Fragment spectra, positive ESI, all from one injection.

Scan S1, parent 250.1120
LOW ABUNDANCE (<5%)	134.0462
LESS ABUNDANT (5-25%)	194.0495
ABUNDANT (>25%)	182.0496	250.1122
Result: The ion is C11H16N5S+. Estimated probability 1.00. Elutes at 7.1 min.
Peak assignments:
- 250.1122 = C11H16N5S+ (precursor)
- 194.0495 = C7H8N5S+ loss of C4H8
- 182.0496 = C6H8N5S+ loss of C5H8
- 134.0462 = C5H4N5+

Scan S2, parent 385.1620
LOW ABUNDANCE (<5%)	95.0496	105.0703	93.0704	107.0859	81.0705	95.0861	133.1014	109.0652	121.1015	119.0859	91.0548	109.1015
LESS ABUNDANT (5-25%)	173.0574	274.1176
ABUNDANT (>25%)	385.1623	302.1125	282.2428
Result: Likely formula C20H26O6 ([M+Na]+, ion C20H26NaO6+). Estimated probability 0.95. Elutes at 7.0 min.
Chance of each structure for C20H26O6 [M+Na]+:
- Enmein, C=C1C(=O)C23CC1CCC2C12COC(O)C1C(C)(C)C(O)CC2OC3=O: 6%
- Secoisolariciresinol, COc1cc(CC(CO)C(CO)Cc2ccc(O)c(OC)c2)ccc1O: 4%
- not listed: 90%
Peak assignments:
- 385.1623 = C20H26NaO6+ (precursor)
- 302.1125 = C15H19NaO5+•
- 274.1176 = C14H19NaO4+•
- 173.0574 = C9H10NaO2+
- 105.0703 = C8H9+
- 95.0496 = C6H7O+

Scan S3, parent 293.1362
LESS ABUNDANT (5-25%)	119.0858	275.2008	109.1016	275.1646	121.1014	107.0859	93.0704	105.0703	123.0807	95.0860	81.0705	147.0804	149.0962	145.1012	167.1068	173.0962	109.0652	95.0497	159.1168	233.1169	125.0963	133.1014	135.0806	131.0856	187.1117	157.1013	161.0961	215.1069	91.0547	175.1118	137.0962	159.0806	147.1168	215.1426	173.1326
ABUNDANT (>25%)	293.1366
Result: The ion is C14H22NaO5+. This ion alone may not settle the call. Estimated probability 0.96. Elutes at 7.5 min.
Peak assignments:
- 293.1366 = C14H22NaO5+ (precursor)
- 233.1169 = C14H17O3+ loss of H5NaO2
- 215.1069 = C14H15O2+ loss of H7NaO3
- 187.1117 = C13H15O+
- 175.1118 = C12H15O+
- 173.1326 = C13H17+
- 173.0962 = C12H13O+
- 167.1068 = C10H15O2+
- 161.0961 = C11H13O+
- 159.1168 = C12H15+
- 159.0806 = C11H11O+
- 157.1013 = C12H13+
- 149.0962 = C10H13O+
- 147.1168 = C11H15+
- 147.0804 = C10H11O+
- 137.0962 = C9H13O+
- 125.0963 = C8H13O+
- 119.0858 = C9H11+
- 109.1016 = C8H13+
- 109.0652 = C7H9O+
- 107.0859 = C8H11+
- 105.0703 = C8H9+
- 95.0860 = C7H11+
- 95.0497 = C6H7O+
- 93.0704 = C7H9+
- 91.0547 = C7H7+
- 81.0705 = C6H9+

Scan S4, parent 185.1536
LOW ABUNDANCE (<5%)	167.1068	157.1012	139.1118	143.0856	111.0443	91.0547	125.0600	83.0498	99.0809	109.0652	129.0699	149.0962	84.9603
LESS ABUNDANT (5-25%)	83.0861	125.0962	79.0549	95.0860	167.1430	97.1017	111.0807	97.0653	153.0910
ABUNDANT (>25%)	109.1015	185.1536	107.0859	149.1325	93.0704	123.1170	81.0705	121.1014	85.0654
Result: Likely formula C11H20O2 ([M+H]+, ion C11H21O2+). Estimated probability 0.89. Elutes at 7.5 min.
Peak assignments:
- 185.1536 = C11H21O2+ (precursor)
- 167.1430 = C11H19O+ loss of H2O
- 149.1325 = C11H17+ loss of 2 H2O
- 139.1118 = C9H15O+ loss of C2H6O
- 125.0962 = C8H13O+ loss of C3H8O
- 123.1170 = C9H15+ loss of C2H6O2
- 111.0807 = C7H11O+ loss of C4H10O
- 109.1015 = C8H13+ loss of C3H8O2
- 107.0859 = C8H11+ loss of C3H10O2
- 99.0809 = C6H11O+ loss of C5H10O
- 97.1017 = C7H13+ loss of C4H8O2
- 97.0653 = C6H9O+ loss of C5H12O
- 95.0860 = C7H11+ loss of C4H10O2
- 93.0704 = C7H9+ loss of C4H12O2
- 91.0547 = C7H7+ loss of C4H14O2
- 85.0654 = C5H9O+
- 83.0861 = C6H11+
- 83.0498 = C5H7O+
- 81.0705 = C6H9+
- 79.0549 = C6H7+

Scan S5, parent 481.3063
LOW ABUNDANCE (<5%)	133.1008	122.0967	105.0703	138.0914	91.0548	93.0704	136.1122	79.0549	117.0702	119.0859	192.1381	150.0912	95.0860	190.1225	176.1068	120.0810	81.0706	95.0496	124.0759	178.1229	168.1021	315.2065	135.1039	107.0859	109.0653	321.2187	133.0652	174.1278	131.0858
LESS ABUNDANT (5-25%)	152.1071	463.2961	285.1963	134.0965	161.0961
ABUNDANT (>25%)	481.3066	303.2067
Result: The ion is C29H41N2O4+. Estimated probability 0.98. Elutes at 7.3 min.
Peak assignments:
- 481.3066 = C29H41N2O4+ (precursor)
- 463.2961 = C29H39N2O3+ loss of H2O
- 303.2067 = C18H27N2O2+
- 285.1963 = C18H25N2O+
- 192.1381 = C12H18NO+
- 190.1225 = C12H16NO+
- 178.1229 = C11H16NO+
- 176.1068 = C11H14NO+
- 161.0961 = C11H13O+
- 152.1071 = C9H14NO+
- 150.0912 = C9H12NO+
- 138.0914 = C8H12NO+
- 136.1122 = C9H14N+
- 134.0965 = C9H12N+
- 124.0759 = C7H10NO+
- 122.0967 = C8H12N+
- 120.0810 = C8H10N+
- 119.0859 = C9H11+
- 117.0702 = C9H9+
- 105.0703 = C8H9+
- 95.0860 = C7H11+
- 95.0496 = C6H7O+
- 93.0704 = C7H9+
- 91.0548 = C7H7+
- 81.0706 = C6H9+
- 79.0549 = C6H7+

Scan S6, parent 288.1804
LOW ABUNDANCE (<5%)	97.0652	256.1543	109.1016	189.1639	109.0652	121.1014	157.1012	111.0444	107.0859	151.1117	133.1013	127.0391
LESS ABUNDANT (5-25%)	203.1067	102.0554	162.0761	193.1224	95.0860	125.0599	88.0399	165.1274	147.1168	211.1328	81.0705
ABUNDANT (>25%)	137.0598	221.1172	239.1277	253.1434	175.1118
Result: Likely formula C14H22O5 ([M+NH4]+, ion C14H26NO5+). Estimated probability 0.97. Elutes at 7.5 min.
Peak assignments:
- 256.1543 = C13H22NO4+ loss of CH4O
- 253.1434 = C14H21O4+ loss of H2O + NH3
- 239.1277 = C13H19O4+ loss of CH7NO
- 221.1172 = C13H17O3+ loss of CH9NO2
- 211.1328 = C12H19O3+ loss of C2H7NO2
- 203.1067 = C13H15O2+ loss of CH11NO3
- 193.1224 = C12H17O2+ loss of C2H9NO3
- 175.1118 = C12H15O+
- 165.1274 = C11H17O+
- 162.0761 = C6H12NO4+
- 147.1168 = C11H15+
- 137.0598 = C8H9O2+
- 125.0599 = C7H9O2+
- 109.1016 = C8H13+
- 109.0652 = C7H9O+
- 97.0652 = C6H9O+
- 95.0860 = C7H11+
- 81.0705 = C6H9+

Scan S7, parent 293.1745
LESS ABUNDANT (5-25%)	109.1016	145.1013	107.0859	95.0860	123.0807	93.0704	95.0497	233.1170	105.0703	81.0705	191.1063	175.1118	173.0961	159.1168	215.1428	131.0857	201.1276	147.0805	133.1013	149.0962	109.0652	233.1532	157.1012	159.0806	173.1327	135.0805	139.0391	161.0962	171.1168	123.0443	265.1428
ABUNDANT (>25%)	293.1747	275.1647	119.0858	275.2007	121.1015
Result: The ion is C17H25O4+. Estimated probability 1.00. Elutes at 7.4 min.
Peak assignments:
- 293.1747 = C17H25O4+ (precursor)
- 275.1647 = C17H23O3+ loss of H2O
- 233.1532 = C15H21O2+ loss of C2H4O2
- 233.1170 = C14H17O3+ loss of C3H8O
- 215.1428 = C15H19O+ loss of C2H6O3
- 201.1276 = C14H17O+ loss of C3H8O3
- 191.1063 = C12H15O2+
- 175.1118 = C12H15O+
- 173.1327 = C13H17+
- 173.0961 = C12H13O+
- 171.1168 = C13H15+
- 161.0962 = C11H13O+
- 159.1168 = C12H15+
- 159.0806 = C11H11O+
- 157.1012 = C12H13+
- 149.0962 = C10H13O+
- 147.0805 = C10H11O+
- 139.0391 = C7H7O3+
- 123.0443 = C7H7O2+
- 119.0858 = C9H11+
- 109.1016 = C8H13+
- 109.0652 = C7H9O+
- 107.0859 = C8H11+
- 105.0703 = C8H9+
- 95.0860 = C7H11+
- 95.0497 = C6H7O+
- 93.0704 = C7H9+
- 81.0705 = C6H9+

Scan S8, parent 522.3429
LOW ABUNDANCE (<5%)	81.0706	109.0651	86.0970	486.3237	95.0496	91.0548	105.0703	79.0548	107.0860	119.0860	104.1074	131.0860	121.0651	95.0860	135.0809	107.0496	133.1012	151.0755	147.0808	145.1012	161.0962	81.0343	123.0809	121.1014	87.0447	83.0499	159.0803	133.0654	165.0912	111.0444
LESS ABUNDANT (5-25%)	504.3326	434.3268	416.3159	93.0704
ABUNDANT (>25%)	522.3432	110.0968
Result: The ion is C29H48NO7+. Estimated probability 0.99. Elutes at 7.0 min.
Peak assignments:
- 522.3432 = C29H48NO7+ (precursor)
- 504.3326 = C29H46NO6+ loss of H2O
- 486.3237 = C29H44NO5+ loss of 2 H2O
- 434.3268 = C26H44NO4+ loss of C3H4O3
- 416.3159 = C26H42NO3+
- 165.0912 = C10H13O2+
- 161.0962 = C11H13O+
- 159.0803 = C11H11O+
- 151.0755 = C9H11O2+
- 147.0808 = C10H11O+
- 133.0654 = C9H9O+
- 121.0651 = C8H9O+
- 119.0860 = C9H11+
- 110.0968 = C7H12N+
- 109.0651 = C7H9O+
- 107.0860 = C8H11+
- 107.0496 = C7H7O+
- 105.0703 = C8H9+
- 104.1074 = C5H14NO+
- 95.0860 = C7H11+
- 95.0496 = C6H7O+
- 93.0704 = C7H9+
- 91.0548 = C7H7+
- 87.0447 = C4H7O2+
- 86.0970 = C5H12N+
- 83.0499 = C5H7O+
- 81.0706 = C6H9+
- 81.0343 = C5H5O+
- 79.0548 = C6H7+

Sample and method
Source given for the study: environmental samples
MS platform: Q Exactive
Study design: Seawater dissolved organic matter from a California red tide event was profiled by LC-MS/MS in positive mode. Samples were acquired with standard data-dependent acquisition and with IODA-guided acquisition, across several sample types and sites with triplicate injections.
Method: DDA acquisition, positive mode
Material: seawater dissolved organic matter
Data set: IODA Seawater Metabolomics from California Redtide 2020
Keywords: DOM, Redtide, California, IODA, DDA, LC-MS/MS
